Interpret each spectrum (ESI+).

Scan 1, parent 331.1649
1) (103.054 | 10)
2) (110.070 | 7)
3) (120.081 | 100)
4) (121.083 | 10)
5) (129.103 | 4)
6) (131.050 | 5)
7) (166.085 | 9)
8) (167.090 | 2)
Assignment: Ion formula C18H23N2O4+; adduct and structure open. Likely class: Carboxylic acids and derivatives. Estimated probability 0.96. It comes off at 0.5 min.
Annotated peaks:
  m/z 166.085 C9H12NO2+
  m/z 131.050 C9H7O+
  m/z 120.081 C8H10N+
  m/z 103.054 C8H7+
Chance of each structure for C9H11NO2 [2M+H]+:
  Phenylalanine, NC(Cc1ccccc1)C(=O)O 0.30
  not listed 0.70

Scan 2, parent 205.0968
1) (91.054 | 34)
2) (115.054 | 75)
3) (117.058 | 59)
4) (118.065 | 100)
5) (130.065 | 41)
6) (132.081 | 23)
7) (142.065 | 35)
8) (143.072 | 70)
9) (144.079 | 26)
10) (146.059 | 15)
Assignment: [M+H]+, C11H12N2O2, NC(Cc1c[nH]c2ccccc12)C(=O)O, Tryptophan [level 2]. Belongs to Organoheterocyclic compounds / Indoles and derivatives. It comes off at 0.5 min.
Annotated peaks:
  m/z 146.059 C9H8NO+
  m/z 143.072 C10H9N+•
  m/z 142.065 C10H8N+
  m/z 132.081 C9H10N+
  m/z 130.065 C9H8N+ indolylmethyl (quinolinium)
  m/z 118.065 C8H8N+
  m/z 117.058 C8H7N+•
  m/z 115.054 C9H7+
  m/z 91.054 C7H7+

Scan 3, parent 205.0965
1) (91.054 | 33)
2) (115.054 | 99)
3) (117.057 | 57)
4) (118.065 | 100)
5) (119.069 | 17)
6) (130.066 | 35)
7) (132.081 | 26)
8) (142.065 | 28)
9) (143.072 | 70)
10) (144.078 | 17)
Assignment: Neutral formula C11H12N2O2 ([M+H]+); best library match Tryptophan, SMILES O=C(O)C(N)Cc1c[nH]c2ccccc12. (Indoles and derivatives). It comes off at 2.7 min.
Annotated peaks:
  m/z 143.072 C10H9N+•
  m/z 142.065 C10H8N+
  m/z 132.081 C9H10N+
  m/z 130.066 C9H8N+ indolylmethyl (quinolinium)
  m/z 118.065 C8H8N+
  m/z 117.057 C8H7N+•
  m/z 115.054 C9H7+
  m/z 91.054 C7H7+

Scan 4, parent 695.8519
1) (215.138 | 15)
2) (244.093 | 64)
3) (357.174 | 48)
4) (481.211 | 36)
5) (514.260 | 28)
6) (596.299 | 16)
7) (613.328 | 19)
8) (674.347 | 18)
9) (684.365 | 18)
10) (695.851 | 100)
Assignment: Unassigned. It comes off at 3.3 min.

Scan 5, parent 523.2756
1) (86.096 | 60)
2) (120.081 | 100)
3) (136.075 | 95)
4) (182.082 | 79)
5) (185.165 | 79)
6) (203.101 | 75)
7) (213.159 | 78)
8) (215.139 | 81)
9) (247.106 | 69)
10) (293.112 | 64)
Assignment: C25H39N4O8+; most likely C25H38N4O8 as [M+H]+. No structure assigned. Likely class: Polypeptides. Estimated probability 0.91. It comes off at 3.3 min.
Annotated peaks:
  m/z 293.112 C14H17N2O5+
  m/z 215.139 C10H19N2O3+
  m/z 213.159 C11H21N2O2+
  m/z 185.165 C10H21N2O+
  m/z 136.075 C8H10NO+
  m/z 120.081 C8H10N+
  m/z 86.096 C5H12N+

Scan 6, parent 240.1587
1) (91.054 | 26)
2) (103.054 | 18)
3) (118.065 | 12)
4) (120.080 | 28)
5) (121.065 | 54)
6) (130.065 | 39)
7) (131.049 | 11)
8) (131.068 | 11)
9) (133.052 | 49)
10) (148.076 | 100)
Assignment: Neutral formula C13H21NO3 ([M+H]+); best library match Salbutamol, SMILES CC(C)(C)NCC(O)c1ccc(O)c(CO)c1. (Benzenoids > Benzene and substituted derivatives). It comes off at 0.5 min.
Annotated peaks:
  m/z 131.049 C9H7O+
  m/z 130.065 C9H8N+
  m/z 121.065 C8H9O+
  m/z 120.080 C8H10N+
  m/z 118.065 C8H8N+
  m/z 103.054 C8H7+
  m/z 91.054 C7H7+ benzyl/tropylium

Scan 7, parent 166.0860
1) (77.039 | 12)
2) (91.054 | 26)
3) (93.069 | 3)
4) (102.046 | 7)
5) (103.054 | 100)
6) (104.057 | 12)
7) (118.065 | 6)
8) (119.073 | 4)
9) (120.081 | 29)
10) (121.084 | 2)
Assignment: [M+H]+, C9H11NO2, NC(Cc1ccccc1)C(=O)O, Phenylalanine [level 2] A positional isomer or stereoisomer could give the same spectrum. Compound class: Organic acids and derivatives > Carboxylic acids and derivatives. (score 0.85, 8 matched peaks). It comes off at 0.5 min.
Annotated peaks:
  m/z 120.081 C8H10N+ phenylalanine immonium
  m/z 118.065 C8H8N+
  m/z 103.054 C8H7+
  m/z 93.069 C7H9+
  m/z 91.054 C7H7+ benzyl/tropylium
  m/z 77.039 C6H5+ phenyl

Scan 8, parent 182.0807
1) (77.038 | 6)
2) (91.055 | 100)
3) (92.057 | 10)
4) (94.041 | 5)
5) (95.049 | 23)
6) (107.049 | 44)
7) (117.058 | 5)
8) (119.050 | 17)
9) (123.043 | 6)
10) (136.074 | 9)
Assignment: Neutral formula C9H11NO3 ([M+H]+); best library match Tyrosine, SMILES NC(Cc1ccc(O)cc1)C(=O)O. Stereochemistry is not determined. Compound class: Organic acids and derivatives > Carboxylic acids and derivatives. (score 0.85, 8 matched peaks). It comes off at 0.4 min.
Annotated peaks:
  m/z 123.043 C7H7O2+
  m/z 119.050 C8H7O+
  m/z 107.049 C7H7O+ hydroxybenzyl
  m/z 95.049 C6H7O+
  m/z 91.055 C7H7+ benzyl/tropylium
  m/z 77.038 C6H5+ phenyl

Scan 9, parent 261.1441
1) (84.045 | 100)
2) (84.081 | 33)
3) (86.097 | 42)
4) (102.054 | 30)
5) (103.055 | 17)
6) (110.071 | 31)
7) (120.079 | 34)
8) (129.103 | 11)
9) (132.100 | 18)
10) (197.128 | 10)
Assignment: C11H21N2O5+; most likely C11H20N2O5 as [M+H]+. No structure assigned. Likely class: Carboxylic acids and derivatives. Estimated probability 0.99. It comes off at 0.5 min.
Annotated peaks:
  m/z 197.128 C10H17N2O2+
  m/z 129.103 C6H13N2O+
  m/z 103.055 C8H7+
  m/z 86.097 C5H12N+
  m/z 84.081 C5H10N+
  m/z 84.045 C4H6NO+
Chance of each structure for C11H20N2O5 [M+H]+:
  Glu-Leu, CC(C)CC(NC(=O)C(N)CCC(=O)O)C(=O)O 0.07
  glutamylisoleucine, CCC(C)C(NC(=O)C(N)CCC(=O)O)C(=O)O 0.04
  not listed 0.89

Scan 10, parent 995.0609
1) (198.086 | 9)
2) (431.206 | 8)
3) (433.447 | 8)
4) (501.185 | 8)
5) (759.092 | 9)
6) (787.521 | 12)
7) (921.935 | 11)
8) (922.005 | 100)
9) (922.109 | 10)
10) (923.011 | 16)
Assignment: No annotation. It comes off at 1.2 min.

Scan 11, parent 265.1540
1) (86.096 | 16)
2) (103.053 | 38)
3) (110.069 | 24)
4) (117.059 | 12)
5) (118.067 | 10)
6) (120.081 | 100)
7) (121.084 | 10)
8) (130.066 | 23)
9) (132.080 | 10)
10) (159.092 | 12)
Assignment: C14H21N2O3+; most likely C14H20N2O3 as [M+H]+. No structure assigned. Likely class: Carboxylic acids and derivatives. Estimated probability 0.90. It comes off at 2.9 min.
Annotated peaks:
  m/z 159.092 C10H11N2+
  m/z 132.080 C9H10N+
  m/z 120.081 C8H10N+
  m/z 86.096 C5H12N+

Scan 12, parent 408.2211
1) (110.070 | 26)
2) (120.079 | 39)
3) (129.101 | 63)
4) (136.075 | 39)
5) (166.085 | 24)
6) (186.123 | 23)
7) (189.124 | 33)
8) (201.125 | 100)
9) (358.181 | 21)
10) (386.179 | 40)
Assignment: Not annotated. It comes off at 3.0 min.

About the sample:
Source: Homo sapiens
Instrument: maXis
Clinical group: cystic fibrosis
Method: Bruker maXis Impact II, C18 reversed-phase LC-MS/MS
Extract: ethyl acetate and methanol
Material: sputum
Dataset: Longitudinal CF Sputum Samples
Repository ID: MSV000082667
